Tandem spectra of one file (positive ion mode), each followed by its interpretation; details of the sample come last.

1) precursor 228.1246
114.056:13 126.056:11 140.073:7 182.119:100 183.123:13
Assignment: C11H18NO4+; most likely C11H17NO4 as [M+H]+. No structure assigned. Class: Carboxylic acids and derivatives. Estimated probability 0.95. Observed at 3.1 min.
Annotated peaks: 182.119: C10H16NO2+; 140.073: C7H10NO2+; 126.056: C6H8NO2+; 114.056: C5H8NO2+
Candidates for C11H17NO4 [M+H]+, with the chance of each: 0.14 2-(2,6-dioxopiperidin-1-yl)-4-methylpentanoic acid, CC(C)CC(C(=O)O)N1C(=O)CCCC1=O; 0.14 2-(2,6-dioxopiperidin-1-yl)-3-methylpentanoic acid, CCC(C)C(C(=O)O)N1C(=O)CCCC1=O; 0.08 2-(2,6-dioxopiperidin-1-yl)hexanoic acid, CCCCC(C(=O)O)N1C(=O)CCCC1=O; 0.64 something else

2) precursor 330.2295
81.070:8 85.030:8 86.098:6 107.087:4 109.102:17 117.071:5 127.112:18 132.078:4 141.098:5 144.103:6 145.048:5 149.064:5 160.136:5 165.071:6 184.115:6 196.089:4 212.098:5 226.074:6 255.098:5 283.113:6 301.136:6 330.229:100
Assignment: CAR 10:1;O, C17H31NO5, [M+H]+; acylcarnitine by its class-specific fragments. Observed at 3.1 min.
Annotated peaks: 330.229: C17H32NO5+ precursor; 165.071: C13H9+; 144.103: C7H14NO2+; 127.112: C8H15O+; 117.071: C9H9+; 109.102: C8H13+; 107.087: C8H11+; 86.098: C5H12N+; 81.070: C6H9+

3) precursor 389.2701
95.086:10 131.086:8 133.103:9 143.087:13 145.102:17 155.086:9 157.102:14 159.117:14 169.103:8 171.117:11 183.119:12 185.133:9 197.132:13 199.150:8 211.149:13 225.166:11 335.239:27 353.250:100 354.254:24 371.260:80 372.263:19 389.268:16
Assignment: Level 2: 3alpha,6beta,7beta,12alpha-Tetrahydroxy-5beta-cholan-24-oic Acid | C24H40O6 | [M+H-2H2O]+ | C1CC(C(C)CCC(=O)O)C2(C)C(O)CC3C(C(O)C(O)C4CC(O)CCC43C)C12 Could also be 1beta-Hydroxycholic acid (CC(CCC(=O)O)C1CCC2C3C(O)CC4CC(O)CC(O)C4(C)C3CC(O)C12C). Compound class: Steroids and steroid derivatives. Observed at 3.2 min.
Annotated peaks: 389.268: C24H37O4+ precursor; 371.260: C24H35O3+; 353.250: C24H33O2+; 335.239: C24H31O+; 225.166: C17H21+; 211.149: C16H19+; 199.150: C15H19+; 185.133: C14H17+; 183.119: C14H15+; 171.117: C13H15+; 169.103: C13H13+; 159.117: C12H15+; 157.102: C12H13+; 155.086: C12H11+; 145.102: C11H13+; 143.087: C11H11+; 133.103: C10H13+; 131.086: C10H11+; 95.086: C7H11+

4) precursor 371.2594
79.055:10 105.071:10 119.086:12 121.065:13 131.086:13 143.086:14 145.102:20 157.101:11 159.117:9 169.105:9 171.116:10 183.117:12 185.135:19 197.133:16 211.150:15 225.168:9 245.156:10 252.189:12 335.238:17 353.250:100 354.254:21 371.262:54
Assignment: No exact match. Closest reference: 3a,4b,7a-trihydroxy-5b-cholanoic acid, CC(CCC(=O)O)C1CCC2C3C(O)CC4C(O)C(O)CCC4(C)C3CCC12C ([M+H-2H2O]+ 373.2737), shifted by -2.0157 (-H2). That gives C24H35O3+. Treat the relationship as a lead only. May be an in-source fragment of scan 3. Observed at 3.2 min.
Annotated peaks: 371.262: C24H35O3+ precursor; 353.250: C24H33O2+; 335.238: C24H31O+; 252.189: C19H24+•; 245.156: C16H21O2+; 211.150: C16H19+; 197.133: C15H17+; 185.135: C14H17+; 159.117: C12H15+; 157.101: C12H13+; 145.102: C11H13+; 143.086: C11H11+; 131.086: C10H11+; 119.086: C9H11+; 105.071: C8H9+

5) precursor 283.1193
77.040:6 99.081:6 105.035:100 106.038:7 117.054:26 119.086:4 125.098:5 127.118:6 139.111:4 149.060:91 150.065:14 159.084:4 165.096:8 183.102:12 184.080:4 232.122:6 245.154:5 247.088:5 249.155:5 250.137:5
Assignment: C14H19O6+; most likely C14H18O6 as [M+H]+. No structure assigned. Class: Benzene and substituted derivatives. Estimated probability 0.92. Observed at 3.4 min.
Annotated peaks: 183.102: C10H15O3+; 149.060: C9H9O2+; 125.098: C8H13O+; 119.086: C9H11+; 105.035: C7H5O+; 99.081: C6H11O+; 77.040: C6H5+
Candidates for C14H18O6 [M+H]+, with the chance of each: 0.21 2-[2-(2-methoxy-2-oxoethoxy)ethoxy]ethyl benzoate, COC(=O)COCCOCCOC(=O)c1ccccc1; 0.21 2-[2-(acetyloxymethoxy)ethoxy]ethyl benzoate, CC(=O)OCOCCOCCOC(=O)c1ccccc1; 0.11 3-[2-(2-benzoyloxyethoxy)ethoxy]propanoic acid, O=C(O)CCOCCOCCOC(=O)c1ccccc1; 0.47 something else

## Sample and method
Organism: Homo sapiens
Mass spectrometer: maXis
Clinical group: rotavirus vaccine responder
Extract: ethanol extraction
Material: stool
Recent antibiotic use: <1 month
Project: CMI - UVA Fecal Metabolomics 10.11.2018
Accession: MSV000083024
